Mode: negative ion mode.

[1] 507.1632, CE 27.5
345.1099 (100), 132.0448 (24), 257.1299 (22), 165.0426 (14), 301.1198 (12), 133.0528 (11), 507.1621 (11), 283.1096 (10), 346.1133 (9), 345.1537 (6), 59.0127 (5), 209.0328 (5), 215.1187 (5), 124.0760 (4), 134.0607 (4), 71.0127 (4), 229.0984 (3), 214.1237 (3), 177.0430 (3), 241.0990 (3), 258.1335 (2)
C23H27N2O11-; most likely C23H28N2O11 as [M-H]-. No structure assigned. (p = 0.96).
Peak assignments: 132.0448: C8H6NO-; 133.0528: C8H7NO-•; 165.0426: C8H7NO3-•; 215.1187: C13H15N2O-; 257.1299: C15H17N2O2-; 283.1096: C16H15N2O3-; 301.1198: C16H17N2O4-; 345.1099: C17H17N2O6- loss of C6H10O5; 507.1621: C23H27N2O11- (precursor)

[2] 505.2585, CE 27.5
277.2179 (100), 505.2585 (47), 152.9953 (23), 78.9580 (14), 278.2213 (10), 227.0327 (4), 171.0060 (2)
[M-H]- of LPG 18:3, C24H43O9P (rule-based lipid annotation). Double-bond position and branching are not determined.
Peak assignments: 152.9953: C3H6O5P-; 227.0327: C6H12O7P-; 277.2179: C18H29O2-; 505.2585: C24H42O9P- (precursor)

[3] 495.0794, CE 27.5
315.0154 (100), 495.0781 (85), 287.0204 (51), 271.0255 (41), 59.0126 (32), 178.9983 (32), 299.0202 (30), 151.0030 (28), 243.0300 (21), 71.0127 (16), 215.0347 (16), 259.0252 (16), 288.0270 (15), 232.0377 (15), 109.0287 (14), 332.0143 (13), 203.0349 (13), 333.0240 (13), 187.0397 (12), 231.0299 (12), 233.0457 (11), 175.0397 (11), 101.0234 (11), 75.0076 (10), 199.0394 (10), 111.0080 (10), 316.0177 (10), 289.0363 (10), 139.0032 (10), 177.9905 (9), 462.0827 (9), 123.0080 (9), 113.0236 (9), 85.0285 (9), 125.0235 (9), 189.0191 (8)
C21H19O14-; most likely C21H20O14 as [M-H]-. No structure assigned. (p = 0.98).
Peak assignments: 109.0287: C6H5O2-; 111.0080: C5H3O3-; 175.0397: C10H7O3-; 187.0397: C11H7O3-; 199.0394: C12H7O3-; 203.0349: C11H7O4-; 215.0347: C12H7O4-; 231.0299: C12H7O5-; 232.0377: C12H8O5-•; 233.0457: C12H9O5-; 243.0300: C13H7O5-; 259.0252: C13H7O6-; 288.0270: C14H8O7-•; 289.0363: C14H9O7-; 495.0781: C21H19O14- (precursor)

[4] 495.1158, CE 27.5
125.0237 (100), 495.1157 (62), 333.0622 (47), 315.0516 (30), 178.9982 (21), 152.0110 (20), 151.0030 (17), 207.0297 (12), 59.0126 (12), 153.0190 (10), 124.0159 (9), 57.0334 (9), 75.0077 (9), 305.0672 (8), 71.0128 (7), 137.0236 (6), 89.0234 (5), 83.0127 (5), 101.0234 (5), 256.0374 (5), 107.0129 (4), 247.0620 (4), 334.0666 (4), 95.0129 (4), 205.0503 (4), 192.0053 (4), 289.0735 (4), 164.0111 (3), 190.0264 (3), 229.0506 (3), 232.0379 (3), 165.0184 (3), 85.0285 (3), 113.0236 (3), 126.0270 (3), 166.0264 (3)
C22H23O13-; most likely C22H24O13 as [M-H]-. No structure assigned. Likely class: Flavonoids. (p = 0.99).
Peak assignments: 125.0237: C6H5O3-; 152.0110: C7H4O4-•; 153.0190: C7H5O4-; 207.0297: C10H7O5-; 247.0620: C13H11O5-; 305.0672: C15H13O7- loss of C7H10O6; 315.0516: C16H11O7- loss of C6H12O6; 333.0622: C16H13O8- loss of C6H10O5; 495.1157: C22H23O13- (precursor)

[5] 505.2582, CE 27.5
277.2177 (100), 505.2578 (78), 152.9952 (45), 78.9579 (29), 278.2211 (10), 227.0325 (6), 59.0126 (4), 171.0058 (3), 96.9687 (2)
Fragments are those of a lysophosphatidylglycerol. Mass fits LPG 18:3, C24H43O9P, as [M-H]-. The chain is known only by its carbons and double bonds.
Peak assignments: 152.9952: C3H6O5P-; 227.0325: C6H12O7P-; 277.2177: C18H29O2-; 505.2578: C24H42O9P- (precursor)

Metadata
Species named by the depositors: Lespedeza thunbergii subsp. Formosa
Instrument: Q Exactive
Study: Reference metabolome of Lespedeza thunbergii subsp. Formosa, several tissues, redundant spectra removed
